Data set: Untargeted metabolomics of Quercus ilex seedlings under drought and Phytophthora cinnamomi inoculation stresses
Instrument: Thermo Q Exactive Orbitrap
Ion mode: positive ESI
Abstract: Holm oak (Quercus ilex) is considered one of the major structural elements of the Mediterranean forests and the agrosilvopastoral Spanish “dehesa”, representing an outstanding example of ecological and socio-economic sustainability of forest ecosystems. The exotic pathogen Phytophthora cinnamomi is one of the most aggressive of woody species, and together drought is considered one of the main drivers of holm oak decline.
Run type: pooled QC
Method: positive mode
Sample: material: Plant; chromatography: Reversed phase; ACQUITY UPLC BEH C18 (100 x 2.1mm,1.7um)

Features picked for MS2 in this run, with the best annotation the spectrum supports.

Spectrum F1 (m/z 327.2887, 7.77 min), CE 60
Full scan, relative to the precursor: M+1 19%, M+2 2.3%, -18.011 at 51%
55.0543 (17) C4H7+
67.0541 (37) C5H7+
69.0698 (48) C5H9+
79.0541 (27) C6H7+
81.0698 (100) C6H9+
83.0853 (13) C6H11+
91.0541 (17) C7H7+
93.0698 (31) C7H9+
95.0854 (52) C7H11+
105.0698 (15) C8H9+
107.0855 (22) C8H11+
109.1010 (24) C8H13+
121.1011 (13) C9H13+
123.1168 (19) C9H15+
-> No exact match. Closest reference: FA 18:2;O ([M+H]+ 297.2424), shifted by +30.0470 (+C2H6). (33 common, 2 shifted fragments) So [M+H]+ of C20H38O3. The scaffold is a hypothesis.

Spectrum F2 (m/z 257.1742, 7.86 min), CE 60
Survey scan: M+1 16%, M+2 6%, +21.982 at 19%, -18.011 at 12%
67.0541 (47) C5H7+
69.0698 (17) C5H9+
79.0541 (36) C6H7+
81.0698 (100) C6H9+
91.0541 (35) C7H7+
93.0698 (16) C7H9+
95.0853 (22) C7H11+
105.0698 (35) C8H9+
107.0854 (12) C8H11+
119.0854 (32) C9H11+
121.1012 (17) C9H13+
123.1165 (19) C9H15+
147.1167 (62) C11H15+
165.1273 (35) C11H17O+ (C3H8O3 lost)
-> C14H25O4+; most likely C14H24O4 as [M+H]+. No structure assigned. Class: Fatty Acyls. Confidence 0.96.

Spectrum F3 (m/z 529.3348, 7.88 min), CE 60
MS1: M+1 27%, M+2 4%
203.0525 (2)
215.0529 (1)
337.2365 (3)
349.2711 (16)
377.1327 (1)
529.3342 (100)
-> Unassigned.

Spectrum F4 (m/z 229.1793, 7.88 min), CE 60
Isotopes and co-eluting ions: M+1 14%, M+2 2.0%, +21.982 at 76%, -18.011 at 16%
55.0543 (100) C4H7+
67.0541 (70) C5H7+
79.0540 (33) C6H7+
81.0698 (77) C6H9+
83.0490 (96) C5H7O+
83.0854 (63) C6H11+
85.0646 (35) C5H9O+
95.0854 (36) C7H11+
107.0854 (46) C8H11+
109.1011 (99) C8H13+
123.1167 (51) C9H15+
167.1429 (55)
169.1221 (42)
211.1691 (74) C13H23O2+ (H2O lost)
-> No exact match. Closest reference: FA 18:2;O ([M+H]+ 297.2424), shifted by -68.0626 (-C5H8). (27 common, 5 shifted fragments) Ion C13H25O3+, neutral C13H24O3. The formula is firmer than the structure.

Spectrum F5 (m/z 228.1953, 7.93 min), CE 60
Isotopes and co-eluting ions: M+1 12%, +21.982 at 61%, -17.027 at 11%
55.0543 (32) C4H7+
67.0541 (93) C5H7+
69.0698 (27) C5H9+
79.0541 (20) C6H7+
81.0697 (68) C6H9+
83.0854 (30) C6H11+
91.0541 (9) C7H7+
93.0697 (14) C7H9+
95.0854 (100) C7H11+
97.1010 (14) C7H13+
109.1010 (43) C8H13+
133.1010 (9) C10H13+ (C3H13NO2 lost)
175.1479 (21) C13H19+ (2 H2O + NH3 lost)
193.1585 (9) C13H21O+ (H2O + NH3 lost)
-> Composition C13H26NO2+; not identified further. Confidence 1.00.

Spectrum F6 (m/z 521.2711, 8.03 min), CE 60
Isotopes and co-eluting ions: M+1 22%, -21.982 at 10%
57.9161 (2)
57.9193 (3)
79.0540 (1) C6H7+
81.0697 (1) C6H9+
95.0855 (1) C7H11+
107.0854 (1) C8H11+
163.0756 (1) C10H11O2+
202.0493 (1)
359.2163 (5)
367.1359 (5) C16H24NaO8+
369.1515 (13) C16H26NaO8+
459.9070 (1)
497.0869 (1)
521.2711 (100) C26H42NaO9+ (precursor)
-> C26H42NaO9+; most likely C26H42O9 as [M+Na]+. No structure assigned. Confidence 0.97.

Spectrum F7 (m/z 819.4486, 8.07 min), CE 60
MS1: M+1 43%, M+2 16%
331.0997 (100) C12H20NaO9+
511.3393 (40) C30H48NaO5+
819.4480 (21) C42H68NaO14+ (precursor)
-> C42H68NaO14+; most likely C42H68O14 as [M+Na]+. No structure assigned. Class: Prenol lipids. Confidence 0.99.

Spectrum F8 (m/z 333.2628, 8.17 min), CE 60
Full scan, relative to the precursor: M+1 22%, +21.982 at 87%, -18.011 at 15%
55.0543 (25) C4H7+
67.0541 (100) C5H7+
69.0698 (34) C5H9+
79.0541 (45) C6H7+
81.0698 (91) C6H9+
91.0541 (23) C7H7+
93.0697 (30) C7H9+
95.0854 (71) C7H11+
107.0853 (16) C8H11+
109.1010 (31) C8H13+
121.1010 (14) C9H13+
123.1169 (13) C9H15+
261.2211 (15) C18H29O+ (H8O4 lost)
279.2318 (25) C18H31O2+ (3 H2O lost)
-> C18H37O5+; most likely C18H36O5 as [M+H]+. No structure assigned. Class: Fatty Acyls. Confidence 0.97.
Structure candidates for C18H36O5 [M+H]+, most likely first: CCCCCC(O)C(O)CC(O)CCCCCCCCC(=O)O (in silico): 5%; 9,10,13-trihydroxystearic acid, CCCCCC(O)CCC(O)C(O)CCCCCCCC(=O)O: 4%; 9,12,13-trihydroxyoctadecanoic acid, CCCCCC(O)C(O)CCC(O)CCCCCCCC(=O)O (in silico): 3%; other: 88%

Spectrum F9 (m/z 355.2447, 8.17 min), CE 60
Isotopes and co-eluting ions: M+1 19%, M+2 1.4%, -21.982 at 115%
67.0540 (1) C5H7+
77.0087 (1)
79.0540 (1) C6H7+
81.0698 (1) C6H9+
91.0543 (2) C7H7+
93.0702 (1) C7H9+
95.0853 (1) C7H11+
242.8914 (1)
331.3940 (1)
337.2206 (2)
355.2450 (100) C18H36NaO5+ (precursor)
-> C18H36NaO5+; most likely C18H36O5 as [M+Na]+. No structure assigned. This ion alone may not settle the call. Confidence 0.92.

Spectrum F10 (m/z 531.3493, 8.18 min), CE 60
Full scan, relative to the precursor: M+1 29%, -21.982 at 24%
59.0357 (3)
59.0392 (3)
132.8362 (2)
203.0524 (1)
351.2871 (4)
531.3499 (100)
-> Not annotated.

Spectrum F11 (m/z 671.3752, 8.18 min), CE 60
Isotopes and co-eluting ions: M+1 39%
185.0419 (11) C6H10NaO5+
465.3318 (4)
509.3235 (100) C30H46NaO5+
671.3758 (85) C36H56NaO10+ (precursor)
-> C36H56NaO10+; most likely C36H56O10 as [M+Na]+. No structure assigned. Class: Prenol lipids. Confidence 0.99.

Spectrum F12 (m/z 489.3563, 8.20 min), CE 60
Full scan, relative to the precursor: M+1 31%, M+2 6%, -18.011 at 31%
81.0697 (65) C6H9+
91.0541 (67) C7H7+
93.0697 (46) C7H9+
95.0854 (73) C7H11+
105.0698 (100) C8H9+
107.0854 (50) C8H11+
119.0854 (94) C9H11+
131.0855 (44) C10H11+
133.1011 (50) C10H13+
145.1010 (57) C11H13+
147.1167 (45) C11H15+
187.1480 (41) C14H19+
203.1795 (47) C15H23+
205.1585 (70) C14H21O+
-> Composition C30H49O5+; not identified further. Confidence 1.00.

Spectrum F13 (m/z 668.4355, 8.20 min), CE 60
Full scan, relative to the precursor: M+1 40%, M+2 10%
81.0698 (61) C6H9+
91.0541 (74) C7H7+
93.0697 (58) C7H9+
95.0854 (70) C7H11+
105.0697 (100) C8H9+
107.0854 (68) C8H11+
119.0854 (92) C9H11+
131.0854 (50) C10H11+
133.1010 (58) C10H13+
145.1010 (63) C11H13+
187.1478 (45) C14H19+
201.1636 (39) C15H21+
203.1792 (42) C15H23+
205.1585 (60) C14H21O+
-> C36H62NO10+; most likely C36H58O10 as [M+NH4]+. No structure assigned. Class: Prenol lipids. Confidence 0.99.
Structure candidates for C36H58O10 [M+NH4]+, most likely first: Pedunculoside, CC1CCC2(C(=O)OC3OC(CO)C(O)C(O)C3O)CCC3(C)C(=CCC4C5(C)CCC(O)C(C)(CO)C5CCC43C)C2C1(C)O: 12%; other: 88%

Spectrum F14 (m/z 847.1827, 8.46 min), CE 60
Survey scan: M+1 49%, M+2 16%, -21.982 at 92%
65.0385 (11) C5H5+
91.0541 (74) C7H7+
119.0490 (65) C8H7O+
147.0439 (100) C9H7O2+
169.0257 (8) C9H6NaO2+
355.0784 (8) C17H16NaO7+
-> C43H36NaO17+; most likely C43H36O17 as [M+Na]+. No structure assigned. Class: Flavonoids. Confidence 0.97.
Structure candidates for C43H36O17 [M+Na]+, most likely first: CC(=O)OC1C(COC(=O)C=Cc2ccc(O)cc2)OC(Oc2c(-c3ccc(O)cc3)oc3cc(O)cc(O)c3c2=O)C(OC(=O)C=Cc2ccc(O)cc2)C1OC(C)=O: 44%; CC(=O)OC1C(Oc2c(-c3ccc(O)cc3)oc3cc(O)cc(O)c3c2=O)OC(COC(=O)C=Cc2ccc(O)cc2)C(OC(=O)C=Cc2ccc(O)cc2)C1OC(C)=O: 15%; CC(=O)OCC1OC(Oc2c(-c3ccc(O)cc3)oc3cc(O)cc(O)c3c2=O)C(OC(=O)C=Cc2ccc(O)cc2)C(OC(C)=O)C1OC(=O)C=Cc1ccc(O)cc1: 13%; CC(=O)OC1C(Oc2cc(O)c3c(=O)c(O)c(-c4ccc(O)cc4)oc3c2)OC(COC(=O)C=Cc2ccc(O)cc2)C(OC(=O)C=Cc2ccc(O)cc2)C1OC(C)=O: 3%; other: 25%

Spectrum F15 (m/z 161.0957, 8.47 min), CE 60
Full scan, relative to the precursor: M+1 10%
79.0540 (6) C6H7+ (C5H6O lost)
91.0541 (15) C7H7+ (C4H6O lost)
95.0489 (6) C6H7O+ (C5H6 lost)
105.0698 (47) C8H9+ (C3H4O lost)
117.0700 (7) C9H9+ (C2H4O lost)
121.0647 (27) C8H9O+ (C3H4 lost)
128.0620 (10) C10H8+•
131.0490 (18) C9H7O+ (C2H6 lost)
132.9587 (6)
133.0644 (5) C9H9O+ (C2H4 lost)
133.1011 (18) C10H13+ (CO lost)
145.0648 (16) C10H9O+ (CH4 lost)
146.0726 (38) C10H10O+•
161.0959 (100) C11H13O+ (precursor)
-> Composition C11H13O+; not identified further. Confidence 1.00.

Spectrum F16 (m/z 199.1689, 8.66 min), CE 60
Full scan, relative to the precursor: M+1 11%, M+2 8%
55.0544 (12) C4H7+
57.9348 (11)
58.9426 (23)
69.0698 (100) C5H9+
75.9452 (10)
76.9531 (8)
84.9596 (31)
94.9637 (6)
104.9480 (18)
106.9636 (40)
111.1167 (35) C8H15+ (C4H8O2 lost)
122.9581 (8)
138.9537 (8)
152.9691 (15)
-> Composition C12H23O2+; not identified further. Confidence 1.00.

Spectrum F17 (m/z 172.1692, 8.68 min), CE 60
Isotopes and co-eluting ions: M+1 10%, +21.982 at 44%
54.9470 (6)
57.0700 (13) C4H9+
62.9290 (3)
69.0699 (5) C5H9+
74.0600 (9) C3H8NO+ (C7H14 lost)
88.0756 (25) C4H10NO+ (C6H12 lost)
96.9624 (5)
102.0913 (13) C5H12NO+ (C5H10 lost)
111.9682 (8)
115.9697 (5)
129.9857 (4)
144.0011 (7)
158.0167 (8)
172.1694 (100) C10H22NO+ (precursor)
-> Composition C10H22NO+; not identified further. Confidence 0.98.
Structure candidates for C10H21NO [M+H]+, most likely first: Decanamide, CCCCCCCCCC(N)=O: 21%; other: 79%

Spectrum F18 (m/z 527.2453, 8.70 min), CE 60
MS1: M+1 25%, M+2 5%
355.1701 (1)
365.2656 (7) C20H38NaO4+
397.1830 (2) C18H30NaO8+
467.2248 (4) C22H36NaO9+ (C2H4O2 lost)
527.2459 (100) C24H40NaO11+ (precursor)
-> C24H40NaO11+; most likely C24H40O11 as [M+Na]+. No structure assigned. Confidence 0.95.

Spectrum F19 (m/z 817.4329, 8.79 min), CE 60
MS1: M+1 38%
331.0996 (100) C12H20NaO9+
509.3235 (32) C30H46NaO5+
817.4329 (20) C42H66NaO14+ (precursor)
-> C42H66NaO14+; most likely C42H66O14 as [M+Na]+. No structure assigned. Class: Prenol lipids. Confidence 0.99.

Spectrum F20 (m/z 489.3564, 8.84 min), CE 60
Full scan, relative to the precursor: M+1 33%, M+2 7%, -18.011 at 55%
67.0541 (42) C5H7+
79.0541 (45) C6H7+
81.0697 (65) C6H9+
83.0490 (63) C5H7O+
91.0541 (84) C7H7+
93.0697 (62) C7H9+
95.0853 (80) C7H11+
105.0697 (100) C8H9+
107.0853 (83) C8H11+
119.0854 (94) C9H11+
133.1010 (52) C10H13+
145.1010 (50) C11H13+
159.1166 (45) C12H15+
201.1636 (47) C15H21+
-> Composition C30H49O5+; not identified further. Confidence 1.00.
